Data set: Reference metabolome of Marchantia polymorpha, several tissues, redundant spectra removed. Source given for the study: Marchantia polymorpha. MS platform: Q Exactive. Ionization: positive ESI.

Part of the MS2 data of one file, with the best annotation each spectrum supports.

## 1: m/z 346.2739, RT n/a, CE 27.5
over 30%: 62.0608 [C2H8NO+]	67.0550 [C5H7+]. 5 to 30%: 91.0547 [C7H7+]	93.0707 [C7H9+]	79.0551 [C6H7+]	105.0705 [C8H9+]	81.0708 [C6H9+]	95.0863 [C7H11+]	145.1019 [C11H13+]	119.0862 [C9H11+]	133.1021 [C10H13+]	131.0855 [C10H11+]	69.0706 [C5H9+]	346.2774 [C22H36NO2+ (precursor)]	159.1171 [C12H15+]	107.0860 [C8H11+]	88.0763 [C4H10NO+]	55.0551 [C4H7+]	201.1646 [C15H21+]	208.8951	121.1021 [C9H13+]	209.9364	249.1703	171.1172 [C13H15+]	284.3294	121.8650. up to 5%: 78.0175	111.0813 [C7H11O+]	97.0659 [C6H9O+].
-> [M+H]+ of NAE 20:5, C22H35NO2 (rule-based lipid annotation).

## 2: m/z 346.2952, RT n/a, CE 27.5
over 30%: 60.0452 [C2H6NO+]	282.2789	328.2850 [C19H38NO3+]	67.0549 [C5H7+]	95.0862 [C7H11+]	57.0706 [C4H9+]. 5 to 30%: 81.0704 [C6H9+]	86.0607 [C4H8NO+]	93.0703 [C7H9+]	86.0969 [C5H12N+]	69.0706 [C5H9+]	310.2724	121.1017 [C9H13+]	265.2535 [C18H33O+]	234.1498	292.2616	300.2901 [C18H38NO2+]	110.0607 [C6H8NO+]	88.0761 [C4H10NO+]	70.0658 [C4H8N+]	55.0550 [C4H7+]	290.2138	323.2539	79.0548 [C6H7+]	109.1015 [C8H13+]	56.0501 [C3H6N+]	58.0658 [C3H8N+]	302.9872	70.0302	107.0856 [C8H11+]	83.0859 [C6H11+]	77.0848.
-> Ion C19H40NO4+, likely [M+H]+ of C19H39NO4; structure open. Estimated probability 0.95.
Structure candidates for C19H39NO4 [M+H]+, most likely first: N-[(2S,3S,4R)-1,3,4-trihydroxyoctadecan-2-yl]formamide, CCCCCCCCCCCCCCC(O)C(O)C(CO)NC=O, p=11%; none of these, p=89%

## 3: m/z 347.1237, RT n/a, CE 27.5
over 30%: 347.1230 [C17H19N2O6+ (precursor)]	84.0814 [C5H10N+]. 5 to 30%: 129.1024 [C6H13N2O+]	241.0974 [C14H13N2O2+]	86.0969 [C5H12N+]	120.0811 [C8H10N+]	226.0864 [C14H12NO2+]	72.0814 [C4H10N+]	92.0499 [C6H6N+]	301.1173	70.0657 [C4H8N+]	287.1027 [C15H15N2O4+]	166.0500 [C8H8NO3+]	138.0552 [C7H8NO2+]	198.0914 [C13H12NO+]	213.1022 [C13H13N2O+]	164.0706 [C9H10NO2+]	187.1075	67.0548 [C5H7+]	269.0915	227.0804 [C10H13NO5+•]	136.0753 [C8H10NO+]	120.0447 [C7H6NO+]	182.0812 [C9H12NO3+]	286.1083 [C16H16NO4+]	311.1022	319.1283	329.1121	84.0450 [C4H6NO+]	268.0968 [C16H14NO3+]	283.1069	259.1066	65.0392 [C5H5+]	170.0964 [C12H12N+]	265.3332. up to 5%: 282.8483.
-> Best ion formula, uncertain: C17H19N2O6+. Estimated probability 0.81.

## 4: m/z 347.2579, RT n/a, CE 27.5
over 30%: 83.0858 [C6H11+]	69.0706 [C5H9+]	107.0859 [C8H11+]	93.0706 [C7H9+]	329.2484 [C22H33O2+]	55.0550 [C4H7+]	149.1331 [C11H17+]	81.0705 [C6H9+]	209.0204	279.9794	128.9841	57.0706 [C4H9+]	269.9040	121.1010 [C9H13+]	81.8854.
-> Ion formula C22H35O3+; adduct and structure open. Estimated probability 0.99.

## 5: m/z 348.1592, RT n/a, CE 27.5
over 30%: 348.1589 [C22H22NO3+ (precursor)]	121.0650 [C8H9O+]	144.0807 [C10H10N+]. 5 to 30%: 107.0496 [C7H7O+]	254.1173 [C16H16NO2+]	91.0546 [C7H7+]	118.0655 [C8H8N+]	93.0703 [C7H9+]	103.0545 [C8H7+]	130.0656 [C9H8N+]	117.0704 [C9H9+]	132.0810 [C9H10N+]	137.0602 [C8H9O2+]	238.1216	123.0443 [C7H7O2+]	95.0496 [C6H7O+]	131.0733. up to 5%: 106.0654 [C7H8N+]	322.3022	57.0342 [C3H5O+]	248.0846	56.9036	66.0267	68.0184.
-> Ion formula C22H22NO3+; adduct and structure open. Estimated probability 0.98.

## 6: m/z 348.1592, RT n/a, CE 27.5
over 30%: 121.0650 [C8H9O+]	348.1589 [C22H22NO3+ (precursor)]	144.0809 [C10H10N+]	107.0496 [C7H7O+]. 5 to 30%: 93.0705 [C7H9+]	91.0548 [C7H7+]	254.1177 [C16H16NO2+]	103.0548 [C8H7+]	118.0656 [C8H8N+]	130.0654 [C9H8N+]	137.0598 [C8H9O2+]	106.0658 [C7H8N+]	132.0811 [C9H10N+]	123.0447 [C7H7O2+]. up to 5%: 240.1022 [C15H14NO2+]	238.1224 [C16H16NO+]	133.0889	111.8782.
-> Ion formula C22H22NO3+; adduct and structure open. Estimated probability 0.98.

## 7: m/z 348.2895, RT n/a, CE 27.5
over 30%: 149.0597 [C9H9O2+]	348.2897 [C22H38NO2+ (precursor)]	163.0759 [C10H11O2+]	131.0492 [C9H7O+]	151.0758 [C9H11O2+]. 5 to 30%: 145.0650 [C10H9O+]	117.0705 [C9H9+]	103.0546 [C8H7+]	159.0808 [C11H11O+]	131.0857 [C10H11+]	123.0444 [C7H7O2+]	137.0601 [C8H9O2+]	177.0910 [C11H13O2+]	91.0546 [C7H7+]	331.2642 [C22H35O2+]	105.0707 [C8H9+]	290.2661	95.0861 [C7H11+]	83.0860 [C6H11+]	81.0705 [C6H9+]	301.8323. up to 5%: 292.8470	100.1269	270.1353	114.9382	57.0706 [C4H9+]	67.0548	62.0554.
-> Ion formula C22H38NO2+; adduct and structure open. Estimated probability 1.00.

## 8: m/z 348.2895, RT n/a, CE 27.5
over 30%: 236.1646 [C14H22NO2+]	292.2268	88.1126 [C5H14N+]	107.0496 [C7H7O+]	57.0707 [C4H9+]. 5 to 30%: 348.2895 [C22H38NO2+ (precursor)]	71.0860 [C5H11+]	293.2312	163.1125 [C11H15O+]	196.9467	81.0705 [C6H9+]	114.1467	151.1644	102.9471	72.9570. up to 5%: 50.0037 [C3N+].
-> Ion formula C22H38NO2+; adduct and structure open. Likely class: Benzene and substituted derivatives. Estimated probability 1.00.
